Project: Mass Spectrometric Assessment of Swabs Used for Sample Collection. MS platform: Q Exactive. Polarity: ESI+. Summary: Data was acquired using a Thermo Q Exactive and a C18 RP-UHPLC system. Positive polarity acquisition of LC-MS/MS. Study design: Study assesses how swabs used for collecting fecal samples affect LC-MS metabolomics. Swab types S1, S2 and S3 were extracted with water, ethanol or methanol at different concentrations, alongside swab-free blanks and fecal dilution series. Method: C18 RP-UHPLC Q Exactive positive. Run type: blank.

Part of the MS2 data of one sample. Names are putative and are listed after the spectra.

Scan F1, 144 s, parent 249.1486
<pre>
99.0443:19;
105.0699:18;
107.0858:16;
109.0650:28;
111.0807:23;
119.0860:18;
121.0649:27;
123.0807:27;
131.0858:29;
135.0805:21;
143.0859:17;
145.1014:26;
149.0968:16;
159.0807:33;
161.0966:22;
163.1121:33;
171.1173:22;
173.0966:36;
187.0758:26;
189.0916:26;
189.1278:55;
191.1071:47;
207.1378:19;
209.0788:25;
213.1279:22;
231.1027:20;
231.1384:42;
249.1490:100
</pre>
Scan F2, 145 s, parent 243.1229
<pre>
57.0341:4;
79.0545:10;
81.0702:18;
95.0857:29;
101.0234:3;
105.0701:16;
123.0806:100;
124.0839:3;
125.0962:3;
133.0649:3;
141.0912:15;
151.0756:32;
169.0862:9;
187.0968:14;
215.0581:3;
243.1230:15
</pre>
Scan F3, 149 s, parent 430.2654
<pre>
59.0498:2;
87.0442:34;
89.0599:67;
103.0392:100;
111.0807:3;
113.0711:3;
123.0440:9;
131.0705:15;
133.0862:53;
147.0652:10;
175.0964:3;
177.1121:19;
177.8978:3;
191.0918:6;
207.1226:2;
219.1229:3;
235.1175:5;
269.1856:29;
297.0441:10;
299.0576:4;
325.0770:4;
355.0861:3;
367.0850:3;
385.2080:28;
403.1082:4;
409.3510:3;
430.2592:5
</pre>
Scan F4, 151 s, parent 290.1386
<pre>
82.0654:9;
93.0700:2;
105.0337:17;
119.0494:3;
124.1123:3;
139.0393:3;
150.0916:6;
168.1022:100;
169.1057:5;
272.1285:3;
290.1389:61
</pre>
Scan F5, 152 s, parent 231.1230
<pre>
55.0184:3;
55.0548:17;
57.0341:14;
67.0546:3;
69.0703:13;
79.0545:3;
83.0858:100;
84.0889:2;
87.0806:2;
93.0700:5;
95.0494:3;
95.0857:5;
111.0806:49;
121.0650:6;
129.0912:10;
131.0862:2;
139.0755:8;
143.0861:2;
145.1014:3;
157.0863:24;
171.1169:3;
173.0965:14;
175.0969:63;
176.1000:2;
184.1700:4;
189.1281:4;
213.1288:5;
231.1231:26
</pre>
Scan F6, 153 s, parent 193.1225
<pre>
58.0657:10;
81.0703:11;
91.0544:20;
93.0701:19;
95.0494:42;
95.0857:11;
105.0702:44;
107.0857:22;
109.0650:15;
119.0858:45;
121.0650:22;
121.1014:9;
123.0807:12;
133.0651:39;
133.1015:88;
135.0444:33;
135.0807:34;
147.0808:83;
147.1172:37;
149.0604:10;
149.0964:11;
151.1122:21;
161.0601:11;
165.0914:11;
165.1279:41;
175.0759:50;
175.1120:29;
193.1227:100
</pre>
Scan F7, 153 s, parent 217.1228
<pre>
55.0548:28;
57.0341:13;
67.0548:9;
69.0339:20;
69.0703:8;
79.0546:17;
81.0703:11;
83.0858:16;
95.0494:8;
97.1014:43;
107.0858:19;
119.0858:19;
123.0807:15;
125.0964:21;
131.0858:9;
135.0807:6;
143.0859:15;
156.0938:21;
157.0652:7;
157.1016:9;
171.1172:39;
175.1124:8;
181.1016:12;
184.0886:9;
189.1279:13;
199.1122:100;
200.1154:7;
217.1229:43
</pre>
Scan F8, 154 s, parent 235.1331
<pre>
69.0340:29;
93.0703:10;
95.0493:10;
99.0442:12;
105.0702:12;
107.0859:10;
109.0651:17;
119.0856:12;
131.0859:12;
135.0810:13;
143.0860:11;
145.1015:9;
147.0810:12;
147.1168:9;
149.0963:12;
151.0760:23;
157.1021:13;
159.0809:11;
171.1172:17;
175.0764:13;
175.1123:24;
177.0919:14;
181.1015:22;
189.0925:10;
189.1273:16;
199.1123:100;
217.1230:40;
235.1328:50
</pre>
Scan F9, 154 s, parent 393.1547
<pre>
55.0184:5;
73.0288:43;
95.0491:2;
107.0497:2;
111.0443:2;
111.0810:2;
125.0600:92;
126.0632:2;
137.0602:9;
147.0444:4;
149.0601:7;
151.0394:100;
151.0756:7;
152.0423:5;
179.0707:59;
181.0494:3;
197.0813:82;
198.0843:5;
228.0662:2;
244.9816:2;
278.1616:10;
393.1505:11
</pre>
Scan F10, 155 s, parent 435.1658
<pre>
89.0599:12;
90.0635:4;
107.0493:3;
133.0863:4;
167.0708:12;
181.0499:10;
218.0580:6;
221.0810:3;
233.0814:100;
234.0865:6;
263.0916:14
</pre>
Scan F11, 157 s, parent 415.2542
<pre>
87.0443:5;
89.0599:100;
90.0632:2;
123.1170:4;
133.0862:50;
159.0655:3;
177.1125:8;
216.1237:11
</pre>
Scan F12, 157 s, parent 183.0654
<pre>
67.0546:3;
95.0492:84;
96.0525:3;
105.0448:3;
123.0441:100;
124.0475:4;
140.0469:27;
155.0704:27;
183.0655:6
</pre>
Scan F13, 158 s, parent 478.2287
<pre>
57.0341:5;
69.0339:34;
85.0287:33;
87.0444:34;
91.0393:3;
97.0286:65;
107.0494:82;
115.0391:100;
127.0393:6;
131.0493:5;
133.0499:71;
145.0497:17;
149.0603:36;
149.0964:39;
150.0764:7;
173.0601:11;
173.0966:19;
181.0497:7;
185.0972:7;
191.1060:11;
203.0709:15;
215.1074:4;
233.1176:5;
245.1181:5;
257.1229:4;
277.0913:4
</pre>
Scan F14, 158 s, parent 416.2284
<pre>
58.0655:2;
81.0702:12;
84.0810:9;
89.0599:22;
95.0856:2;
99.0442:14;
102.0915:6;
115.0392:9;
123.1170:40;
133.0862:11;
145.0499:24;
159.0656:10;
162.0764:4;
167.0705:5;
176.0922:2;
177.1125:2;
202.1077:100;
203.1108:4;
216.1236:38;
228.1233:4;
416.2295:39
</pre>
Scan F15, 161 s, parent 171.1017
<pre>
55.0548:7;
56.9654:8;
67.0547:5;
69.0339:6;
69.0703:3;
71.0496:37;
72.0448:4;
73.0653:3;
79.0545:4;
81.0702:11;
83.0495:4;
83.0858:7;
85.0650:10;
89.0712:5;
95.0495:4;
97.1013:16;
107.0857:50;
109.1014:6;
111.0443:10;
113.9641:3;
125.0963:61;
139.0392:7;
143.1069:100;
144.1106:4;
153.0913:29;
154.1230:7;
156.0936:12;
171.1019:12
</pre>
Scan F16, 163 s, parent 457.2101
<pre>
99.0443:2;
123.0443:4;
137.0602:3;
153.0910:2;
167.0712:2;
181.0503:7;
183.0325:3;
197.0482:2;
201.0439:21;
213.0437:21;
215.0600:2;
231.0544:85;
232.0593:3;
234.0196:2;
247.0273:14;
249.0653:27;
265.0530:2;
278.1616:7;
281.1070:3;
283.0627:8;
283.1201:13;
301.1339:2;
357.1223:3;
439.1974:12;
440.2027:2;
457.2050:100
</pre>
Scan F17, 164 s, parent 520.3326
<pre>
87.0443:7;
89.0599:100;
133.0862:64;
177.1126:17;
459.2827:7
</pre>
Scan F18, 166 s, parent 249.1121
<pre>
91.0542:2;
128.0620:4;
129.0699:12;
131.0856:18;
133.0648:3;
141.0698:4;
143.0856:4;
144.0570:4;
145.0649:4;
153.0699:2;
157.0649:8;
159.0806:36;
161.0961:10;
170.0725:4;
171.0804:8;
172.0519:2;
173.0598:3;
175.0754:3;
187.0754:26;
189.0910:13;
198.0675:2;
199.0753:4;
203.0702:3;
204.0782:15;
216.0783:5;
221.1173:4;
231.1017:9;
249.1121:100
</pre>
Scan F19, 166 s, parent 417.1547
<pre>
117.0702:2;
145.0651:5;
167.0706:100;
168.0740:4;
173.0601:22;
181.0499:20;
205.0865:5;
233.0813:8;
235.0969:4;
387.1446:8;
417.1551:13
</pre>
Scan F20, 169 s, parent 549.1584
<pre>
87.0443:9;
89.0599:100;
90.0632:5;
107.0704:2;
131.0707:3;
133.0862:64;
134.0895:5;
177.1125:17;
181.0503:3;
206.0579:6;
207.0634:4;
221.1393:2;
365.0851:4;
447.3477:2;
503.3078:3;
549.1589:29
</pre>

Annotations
F1 (249.1486): The ion is C15H21O3+. Confidence 1.00.
Peak formulas, by exact mass: 249.1490: C15H21O3+ (precursor) | 231.1384: C15H19O2+ (loss of H2O) | 213.1279: C15H17O+ (loss of 2 H2O) | 207.1378: C13H19O2+ (loss of C2H2O) | 191.1071: C12H15O2+ (loss of C3H6O) | 189.1278: C13H17O+ (loss of C2H4O2) | 189.0916: C12H13O2+ (loss of C3H8O) | 187.0758: C12H11O2+ (loss of C3H10O) | 173.0966: C12H13O+ (loss of C3H8O2) | 171.1173: C13H15+ (loss of C2H6O3) | 163.1121: C11H15O+ (loss of C4H6O2) | 161.0966: C11H13O+ (loss of C4H8O2) | 159.0807: C11H11O+ (loss of C4H10O2) | 149.0968: C10H13O+ (loss of C5H8O2) | 145.1014: C11H13+ (loss of C4H8O3) | 143.0859: C11H11+ (loss of C4H10O3) | 131.0858: C10H11+ (loss of C5H10O3) | 121.0649: C8H9O+ (loss of C7H12O2) | 119.0860: C9H11+ (loss of C6H10O3) | 111.0807: C7H11O+ (loss of C8H10O2) | 109.0650: C7H9O+ (loss of C8H12O2) | 107.0858: C8H11+ (loss of C7H10O3) | 105.0699: C8H9+ (loss of C7H12O3) | 99.0443: C5H7O2+ (loss of C10H14O)
F2 (243.1229): The ion is C12H19O5+. Confidence 0.99.
Peak formulas, by exact mass: 243.1230: C12H19O5+ (precursor) | 187.0968: C9H15O4+ (loss of C3H4O) | 169.0862: C9H13O3+ (loss of C3H6O2) | 151.0756: C9H11O2+ (loss of C3H8O3) | 141.0912: C8H13O2+ (loss of C4H6O3) | 105.0701: C8H9+ (loss of C4H10O5) | 95.0857: C7H11+ (loss of C5H8O5) | 81.0702: C6H9+ (loss of C6H10O5) | 79.0545: C6H7+ (loss of C6H12O5) | 57.0341: C3H5O+ (loss of C9H14O4)
F3 (430.2654): Likely formula C18H36O10 ([M+NH4]+, ion C18H40NO10+). Confidence 0.91.
Chance of each structure for C18H36O10 [M+NH4]+: CCOC(=O)COCCOCCOCCOCCOCCOCCOCCO, p=0.35 | COC(=O)CCOCCOCCOCCOCCOCCOCCOCCO, p=0.13 | none of these, p=0.52
Peak formulas, by exact mass: 385.2080: C16H33O10+ (loss of C2H7N) | 235.1175: C10H19O6+ (loss of C8H21NO4) | 191.0918: C8H15O5+ | 177.1121: C8H17O4+ | 147.0652: C6H11O4+ | 131.0705: C6H11O3+ | 123.0440: C7H7O2+ | 103.0392: C4H7O3+ | 89.0599: C4H9O2+ | 87.0442: C4H7O2+
F4 (290.1386): Putatively Benzoylecgonine (C16H19NO4, [M+H]+): CN1C2CCC1C(C(=O)O)C(OC(=O)c1ccccc1)C2. (Benzenoids / Benzene and substituted derivatives).
Peak formulas, by exact mass: 290.1389: C16H20NO4+ (precursor) | 272.1285: C16H18NO3+ (loss of H2O) | 168.1022: C9H14NO2+ from *C1CC2CCC(C1C(=O)O)N2C | 150.0916: C9H12NO+ (loss of C7H8O3) | 124.1123: C8H14N+ (loss of C8H6O4) | 119.0494: C8H7O+ (loss of C8H13NO3) | 105.0337: C7H5O+ benzoyl | 93.0700: C7H9+ (loss of C9H11NO4) | 82.0654: C5H8N+
F5 (231.1230): The ion is C11H19O5+.
Chance of each structure for C11H18O5 [M+H]+: 8-(oxiran-2-ylmethoxy)-8-oxooctanoic acid, O=C(O)CCCCCCC(=O)OCC1CO1, p=0.24 | O=C1CCCCCCC(=O)OC(CO)CO1 (in silico), p=0.03 | none of these, p=0.73
Peak formulas, by exact mass: 231.1231: C11H19O5+ (precursor) | 175.0969: C8H15O4+ (loss of C3H4O) | 157.0863: C8H13O3+ (loss of C3H6O2) | 139.0755: C8H11O2+ (loss of C3H8O3) | 129.0912: C7H13O2+ (loss of C4H6O3) | 121.0650: C8H9O+ (loss of C3H10O4) | 111.0806: C7H11O+ (loss of C4H8O4) | 95.0857: C7H11+ (loss of C4H8O5) | 93.0700: C7H9+ (loss of C4H10O5) | 83.0858: C6H11+ (loss of C5H8O5) | 69.0703: C5H9+ (loss of C6H10O5) | 57.0341: C3H5O+ (loss of C8H14O4) | 55.0548: C4H7+ (loss of C7H12O5)
F6 (193.1225): The ion is C12H17O2+.
Peak formulas, by exact mass: 193.1227: C12H17O2+ (precursor) | 175.1120: C12H15O+ (loss of H2O) | 165.1279: C11H17O+ (loss of CO) | 165.0914: C10H13O2+ (loss of C2H4) | 151.1122: C10H15O+ (loss of C2H2O) | 149.0964: C10H13O+ (loss of C2H4O) | 149.0604: C9H9O2+ (loss of C3H8) | 147.1172: C11H15+ (loss of CH2O2) | 147.0808: C10H11O+ (loss of C2H6O) | 135.0444: C8H7O2+ (loss of C4H10) | 133.0651: C9H9O+ (loss of C3H8O) | 121.0650: C8H9O+ (loss of C4H8O) | 119.0858: C9H11+ (loss of C3H6O2) | 109.0650: C7H9O+ (loss of C5H8O) | 107.0857: C8H11+ (loss of C4H6O2) | 105.0702: C8H9+ (loss of C4H8O2) | 95.0857: C7H11+ (loss of C5H6O2) | 95.0494: C6H7O+ (loss of C6H10O) | 93.0701: C7H9+ (loss of C5H8O2) | 91.0544: C7H7+ (loss of C5H10O2) | 81.0703: C6H9+ (loss of C6H8O2)
F7 (217.1228): The ion is C14H17O2+. Confidence 0.99.
Peak formulas, by exact mass: 217.1229: C14H17O2+ (precursor) | 199.1122: C14H15O+ (loss of H2O) | 189.1279: C13H17O+ (loss of CO) | 181.1016: C14H13+ (loss of 2 H2O) | 175.1124: C12H15O+ (loss of C2H2O) | 171.1172: C13H15+ (loss of CH2O2) | 157.1016: C12H13+ (loss of C2H4O2) | 157.0652: C11H9O+ (loss of C3H8O) | 156.0938: C12H12+• | 143.0859: C11H11+ (loss of C3H6O2) | 131.0858: C10H11+ (loss of C4H6O2) | 119.0858: C9H11+ (loss of C5H6O2) | 107.0858: C8H11+ (loss of C6H6O2) | 97.1014: C7H13+ (loss of C7H4O2) | 95.0494: C6H7O+ (loss of C8H10O) | 83.0858: C6H11+ (loss of C8H6O2) | 81.0703: C6H9+ (loss of C8H8O2) | 79.0546: C6H7+ (loss of C8H10O2) | 69.0703: C5H9+ (loss of C9H8O2) | 69.0339: C4H5O+ (loss of C10H12O) | 67.0548: C5H7+ (loss of C9H10O2) | 57.0341: C3H5O+ (loss of C11H12O) | 55.0548: C4H7+ (loss of C10H10O2)
F8 (235.1331): Likely formula C14H18O3 ([M+H]+, ion C14H19O3+). Confidence 0.88.
Peak formulas, by exact mass: 235.1328: C14H19O3+ (precursor) | 217.1230: C14H17O2+ (loss of H2O) | 199.1123: C14H15O+ (loss of 2 H2O) | 189.1273: C13H17O+ (loss of CH2O2) | 181.1015: C14H13+ (loss of 3 H2O) | 177.0919: C11H13O2+ (loss of C3H6O) | 175.1123: C12H15O+ (loss of C2H4O2) | 175.0764: C11H11O2+ (loss of C3H8O) | 171.1172: C13H15+ (loss of CH2O2 + H2O) | 159.0809: C11H11O+ (loss of C3H8O2) | 157.1021: C12H13+ (loss of C2H6O3) | 151.0760: C9H11O2+ (loss of C5H8O) | 149.0963: C10H13O+ (loss of C4H6O2) | 147.1168: C11H15+ (loss of C3H4O3) | 147.0810: C10H11O+ (loss of C4H8O2) | 145.1015: C11H13+ (loss of C3H6O3) | 143.0860: C11H11+ (loss of C3H8O3) | 131.0859: C10H11+ (loss of C4H8O3) | 119.0856: C9H11+ (loss of C5H8O3) | 109.0651: C7H9O+ (loss of C7H10O2) | 107.0859: C8H11+ (loss of C6H8O3) | 105.0702: C8H9+ (loss of C6H10O3) | 99.0442: C5H7O2+ (loss of C9H12O) | 95.0493: C6H7O+ (loss of C8H12O2) | 93.0703: C7H9+ (loss of C7H10O3) | 69.0340: C4H5O+ (loss of C10H14O2)
F9 (393.1547): The ion is C20H25O8+. Likely class: Organooxygen compounds. Confidence 1.00.
Peak formulas, by exact mass: 393.1505: C20H25O8+ (precursor) | 197.0813: C10H13O4+ (loss of C10H12O4) | 179.0707: C10H11O3+ | 151.0756: C9H11O2+ | 151.0394: C8H7O3+ | 149.0601: C9H9O2+ | 147.0444: C9H7O2+ | 137.0602: C8H9O2+ | 125.0600: C7H9O2+ | 73.0288: C3H5O2+ | 55.0184: C3H3O+
F10 (435.1658): Likely formula C22H26O9 ([M+H]+, ion C22H27O9+).
Chance of each structure for C22H26O9 [M+H]+: Ciwujiatone, COc1cc(C(=O)C2COC(c3cc(OC)c(O)c(OC)c3)C2CO)cc(OC)c1O, p=0.35 | none of these, p=0.65
Peak formulas, by exact mass: 263.0916: C14H15O5+ (loss of C8H12O4) | 233.0814: C13H13O4+ | 181.0499: C9H9O4+ | 167.0708: C9H11O3+ | 89.0599: C4H9O2+
F11 (415.2542): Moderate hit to Nonaethylene glycol, OCCOCCOCCOCCOCCOCCOCCOCCOCCO; C18H38O10 as [M+H]+. The formula is firmer than the structure.
Peak formulas, by exact mass: 177.1125: C8H17O4+ | 89.0599: C4H9O2+ | 87.0443: C4H7O2+
F12 (183.0654): Putatively Syringaldehyde (C9H10O4, [M+H]+): COc1cc(C=O)cc(OC)c1O.
Peak formulas, by exact mass: 183.0655: C9H11O4+ (precursor) | 155.0704: C8H11O3+ (loss of CO) | 140.0469: C7H8O3+• | 123.0441: C7H7O2+ (loss of C2H4O2) | 95.0492: C6H7O+ (loss of C3H4O3) | 67.0546: C5H7+ (loss of C4H4O4)
F13 (478.2287): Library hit: CC(CCc1ccc(O)cc1)OC1OC(COC2OCC(O)(CO)C2O)C(O)C(O)C1O; C21H32O11; [M+NH4]+. A positional isomer or stereoisomer could give the same spectrum.
Peak formulas, by exact mass: 245.1181: C15H17O3+ | 233.1176: C14H17O3+ | 215.1074: C14H15O2+ | 203.0709: C12H11O3+ | 191.1060: C12H15O2+ | 185.0972: C13H13O+ | 173.0966: C12H13O+ | 173.0601: C11H9O2+ | 150.0764: C5H12NO4+ | 149.0964: C10H13O+ | 149.0603: C9H9O2+ | 145.0497: C6H9O4+ | 133.0499: C5H9O4+ | 131.0493: C9H7O+ | 127.0393: C6H7O3+ | 115.0391: C5H7O3+ | 107.0494: C7H7O+ | 97.0286: C5H5O2+ | 91.0393: C3H7O3+ | 87.0444: C4H7O2+ | 85.0287: C4H5O2+ | 69.0339: C4H5O+ | 57.0341: C3H5O+
F14 (416.2284): Likely formula C20H33NO8 ([M+H]+, ion C20H34NO8+). Confidence 0.95.
Peak formulas, by exact mass: 416.2295: C20H34NO8+ (precursor) | 216.1236: C10H18NO4+ | 202.1077: C9H16NO4+ | 167.0705: C9H11O3+ | 159.0656: C7H11O4+ | 145.0499: C6H9O4+ | 123.1170: C9H15+ | 115.0392: C5H7O3+ | 102.0915: C5H12NO+ | 99.0442: C5H7O2+ | 89.0599: C4H9O2+ | 84.0810: C5H10N+ | 81.0702: C6H9+
F15 (171.1017): The ion is C9H15O3+.
Peak formulas, by exact mass: 171.1019: C9H15O3+ (precursor) | 153.0913: C9H13O2+ (loss of H2O) | 143.1069: C8H15O2+ (loss of CO) | 111.0443: C6H7O2+ (loss of C3H8O) | 109.1014: C8H13+ (loss of CH2O3) | 107.0857: C8H11+ (loss of CH2O2 + H2O) | 97.1013: C7H13+ (loss of C2H2O3) | 85.0650: C5H9O+ (loss of C4H6O2) | 83.0858: C6H11+ (loss of C3H4O3) | 83.0495: C5H7O+ (loss of C4H8O2) | 81.0702: C6H9+ (loss of C3H6O3) | 79.0545: C6H7+ (loss of C3H8O3) | 71.0496: C4H7O+ (loss of C5H8O2) | 69.0339: C4H5O+ (loss of C5H10O2) | 67.0547: C5H7+ (loss of C4H8O3) | 55.0548: C4H7+ (loss of C5H8O3)
F16 (457.2101): Unknown.
F17 (520.3326): undecaethylene glycol, C22H46O12, [M+NH4]+, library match (level 2). SMILES OCCOCCOCCOCCOCCOCCOCCOCCOCCOCCOCCO. Belongs to Organooxygen compounds.
Peak formulas, by exact mass: 177.1126: C8H17O4+ from *CCOCCOCCOCCO | 89.0599: C4H9O2+ from *CCOCCO | 87.0443: C4H7O2+
F18 (249.1121): The ion is C14H17O4+.
Peak formulas, by exact mass: 249.1121: C14H17O4+ (precursor) | 231.1017: C14H15O3+ (loss of H2O) | 221.1173: C13H17O3+ (loss of CO) | 216.0783: C13H12O3+• | 204.0782: C12H12O3+• | 203.0702: C12H11O3+ (loss of C2H6O) | 199.0753: C13H11O2+ (loss of CH6O2) | 189.0910: C12H13O2+ (loss of C2H4O2) | 187.0754: C12H11O2+ (loss of C2H6O2) | 175.0754: C11H11O2+ (loss of C3H6O2) | 173.0598: C11H9O2+ (loss of C3H8O2) | 171.0804: C12H11O+ (loss of C2H6O3) | 170.0725: C12H10O+• | 161.0961: C11H13O+ (loss of C3H4O3) | 159.0806: C11H11O+ (loss of C3H6O3) | 157.0649: C11H9O+ (loss of C3H8O3) | 153.0699: C12H9+ (loss of C2H8O4) | 145.0649: C10H9O+ (loss of C4H8O3) | 144.0570: C10H8O+• | 143.0856: C11H11+ (loss of C3H6O4) | 141.0698: C11H9+ (loss of C3H8O4) | 133.0648: C9H9O+ (loss of C5H8O3) | 131.0856: C10H11+ (loss of C4H6O4) | 129.0699: C10H9+ (loss of C4H8O4) | 128.0620: C10H8+• | 91.0542: C7H7+ (loss of C7H10O4)
F19 (417.1547): The ion is C22H25O8+. Likely class: Furanoid lignans. Confidence 0.99.
Peak formulas, by exact mass: 417.1551: C22H25O8+ (precursor) | 387.1446: C21H23O7+ (loss of CH2O) | 233.0813: C13H13O4+ (loss of C9H12O4) | 205.0865: C12H13O3+ | 181.0499: C9H9O4+ | 173.0601: C11H9O2+ | 167.0706: C9H11O3+ | 145.0651: C10H9O+
F20 (549.1584): Likely formula C24H30O13 ([M+Na]+, ion C24H30NaO13+). Likely class: Tannins.
Chance of each structure for C24H30O13 [M+Na]+: COc1cc(C(=O)OCC2OC(Oc3c(OC)cc(CO)cc3OC)C(O)C(O)C2O)cc(OC)c1O (in silico), p=0.17 | COc1cc(C(=O)OCC2OC(Oc3cc(OC)c(OC)c(OC)c3)C(O)C(O)C2O)cc(OC)c1O, p=0.05 | none of these, p=0.78
Peak formulas, by exact mass: 549.1589: C24H30NaO13+ (precursor) | 177.1125: C8H17O4+ | 89.0599: C4H9O2+ | 87.0443: C4H7O2+
